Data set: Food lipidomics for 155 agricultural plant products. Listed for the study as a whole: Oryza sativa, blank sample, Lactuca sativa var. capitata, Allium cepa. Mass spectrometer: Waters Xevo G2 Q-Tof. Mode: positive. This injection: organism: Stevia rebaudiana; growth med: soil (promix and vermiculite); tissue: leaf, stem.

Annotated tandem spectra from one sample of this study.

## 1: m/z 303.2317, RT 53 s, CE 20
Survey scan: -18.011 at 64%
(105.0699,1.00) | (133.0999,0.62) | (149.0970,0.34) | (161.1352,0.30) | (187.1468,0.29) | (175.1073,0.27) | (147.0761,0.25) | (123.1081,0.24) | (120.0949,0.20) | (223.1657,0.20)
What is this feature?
The ion is C20H31O2+.
Peaks: 105.0699 = C8H9+; 133.0999 = C10H13+; 149.0970 = C10H13O+; 187.1468 = C14H19+

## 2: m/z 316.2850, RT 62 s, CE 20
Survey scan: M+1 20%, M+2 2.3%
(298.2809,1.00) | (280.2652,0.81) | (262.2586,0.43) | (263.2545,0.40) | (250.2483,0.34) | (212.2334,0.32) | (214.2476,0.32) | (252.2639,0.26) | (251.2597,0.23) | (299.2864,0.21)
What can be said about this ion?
No annotation.

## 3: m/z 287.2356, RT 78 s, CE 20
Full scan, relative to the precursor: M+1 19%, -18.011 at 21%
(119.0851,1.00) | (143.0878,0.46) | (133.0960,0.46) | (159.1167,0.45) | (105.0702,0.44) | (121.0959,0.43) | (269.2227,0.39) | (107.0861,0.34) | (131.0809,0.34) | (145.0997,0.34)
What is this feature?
The ion is C20H31O+.
Peaks: 105.0702 = C8H9+; 107.0861 = C8H11+; 119.0851 = C9H11+; 145.0997 = C11H13+; 159.1167 = C12H15+

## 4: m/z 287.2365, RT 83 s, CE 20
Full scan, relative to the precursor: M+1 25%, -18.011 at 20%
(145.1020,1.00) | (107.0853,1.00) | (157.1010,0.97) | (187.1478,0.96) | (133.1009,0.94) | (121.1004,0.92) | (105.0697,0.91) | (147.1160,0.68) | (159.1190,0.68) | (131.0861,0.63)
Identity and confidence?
The ion is C20H31O+.
Peaks: 105.0697 = C8H9+; 107.0853 = C8H11+; 131.0861 = C10H11+; 133.1009 = C10H13+; 145.1020 = C11H13+; 147.1160 = C11H15+; 157.1010 = C12H13+; 187.1478 = C14H19+

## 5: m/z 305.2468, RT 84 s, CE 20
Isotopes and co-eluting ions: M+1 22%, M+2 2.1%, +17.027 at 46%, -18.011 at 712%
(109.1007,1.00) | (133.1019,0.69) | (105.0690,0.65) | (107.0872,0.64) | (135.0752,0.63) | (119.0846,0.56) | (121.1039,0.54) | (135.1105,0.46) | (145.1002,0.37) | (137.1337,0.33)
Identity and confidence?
The ion is C20H33O2+.
Peaks: 105.0690 = C8H9+; 107.0872 = C8H11+; 109.1007 = C8H13+; 119.0846 = C9H11+; 133.1019 = C10H13+; 137.1337 = C10H17+; 145.1002 = C11H13+

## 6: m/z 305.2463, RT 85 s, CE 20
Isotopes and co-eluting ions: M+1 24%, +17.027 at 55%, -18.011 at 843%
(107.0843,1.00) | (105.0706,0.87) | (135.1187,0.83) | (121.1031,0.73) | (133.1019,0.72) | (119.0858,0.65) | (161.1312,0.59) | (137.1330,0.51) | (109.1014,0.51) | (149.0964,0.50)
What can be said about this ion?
The ion is C20H33O2+.
Peaks: 105.0706 = C8H9+; 107.0843 = C8H11+; 109.1014 = C8H13+; 119.0858 = C9H11+; 133.1019 = C10H13+; 137.1330 = C10H17+; 149.0964 = C10H13O+; 161.1312 = C12H17+

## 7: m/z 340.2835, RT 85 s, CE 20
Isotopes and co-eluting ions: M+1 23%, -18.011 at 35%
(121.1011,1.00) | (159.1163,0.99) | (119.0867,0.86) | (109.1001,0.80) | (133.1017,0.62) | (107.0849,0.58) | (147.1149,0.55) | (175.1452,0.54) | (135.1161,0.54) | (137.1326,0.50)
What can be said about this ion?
Ion C20H38NO3+, likely [M+NH4]+ of C20H34O3; structure open.
Peaks: 107.0849 = C8H11+; 109.1001 = C8H13+; 119.0867 = C9H11+; 133.1017 = C10H13+; 135.1161 = C10H15+; 137.1326 = C10H17+; 159.1163 = C12H15+

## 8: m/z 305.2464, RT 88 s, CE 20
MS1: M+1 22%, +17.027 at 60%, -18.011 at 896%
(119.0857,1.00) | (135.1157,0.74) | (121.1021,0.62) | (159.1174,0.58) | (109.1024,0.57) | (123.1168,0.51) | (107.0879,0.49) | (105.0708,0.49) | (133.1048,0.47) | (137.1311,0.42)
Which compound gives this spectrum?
The ion is C20H33O2+.
Peaks: 105.0708 = C8H9+; 109.1024 = C8H13+; 119.0857 = C9H11+; 123.1168 = C9H15+; 135.1157 = C10H15+; 137.1311 = C10H17+; 159.1174 = C12H15+

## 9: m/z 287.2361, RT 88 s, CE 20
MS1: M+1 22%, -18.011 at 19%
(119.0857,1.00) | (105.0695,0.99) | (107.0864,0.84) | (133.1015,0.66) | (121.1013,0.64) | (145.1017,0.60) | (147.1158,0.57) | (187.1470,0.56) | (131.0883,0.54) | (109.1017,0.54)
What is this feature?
The ion is C20H31O+.
Peaks: 105.0695 = C8H9+; 107.0864 = C8H11+; 109.1017 = C8H13+; 119.0857 = C9H11+; 133.1015 = C10H13+; 145.1017 = C11H13+; 147.1158 = C11H15+; 187.1470 = C14H19+

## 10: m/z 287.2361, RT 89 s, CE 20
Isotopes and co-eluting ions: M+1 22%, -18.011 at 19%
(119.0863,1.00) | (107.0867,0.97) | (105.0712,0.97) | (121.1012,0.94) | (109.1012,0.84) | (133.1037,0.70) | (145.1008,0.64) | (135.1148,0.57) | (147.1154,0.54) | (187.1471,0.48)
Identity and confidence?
The ion is C20H31O+.
Peaks: 105.0712 = C8H9+; 107.0867 = C8H11+; 109.1012 = C8H13+; 119.0863 = C9H11+; 145.1008 = C11H13+; 147.1154 = C11H15+; 187.1471 = C14H19+

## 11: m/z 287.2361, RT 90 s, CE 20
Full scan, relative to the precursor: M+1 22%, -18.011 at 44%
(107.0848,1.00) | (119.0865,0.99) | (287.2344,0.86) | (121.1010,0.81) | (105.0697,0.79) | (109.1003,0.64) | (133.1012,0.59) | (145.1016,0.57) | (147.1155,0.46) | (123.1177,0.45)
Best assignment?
The ion is C20H31O+.
Peaks: 105.0697 = C8H9+; 107.0848 = C8H11+; 109.1003 = C8H13+; 119.0865 = C9H11+; 123.1177 = C9H15+; 133.1012 = C10H13+; 145.1016 = C11H13+; 147.1155 = C11H15+; 287.2344 = C20H31O+ (precursor)

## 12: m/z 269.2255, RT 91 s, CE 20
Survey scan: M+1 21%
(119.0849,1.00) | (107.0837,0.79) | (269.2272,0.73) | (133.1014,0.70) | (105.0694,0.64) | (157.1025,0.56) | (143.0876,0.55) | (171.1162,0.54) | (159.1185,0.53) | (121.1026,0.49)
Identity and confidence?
The ion is C20H29+.
Peaks: 105.0694 = C8H9+; 119.0849 = C9H11+; 133.1014 = C10H13+; 157.1025 = C12H13+; 159.1185 = C12H15+; 171.1162 = C13H15+ loss of C7H14; 269.2272 = C20H29+ (precursor)
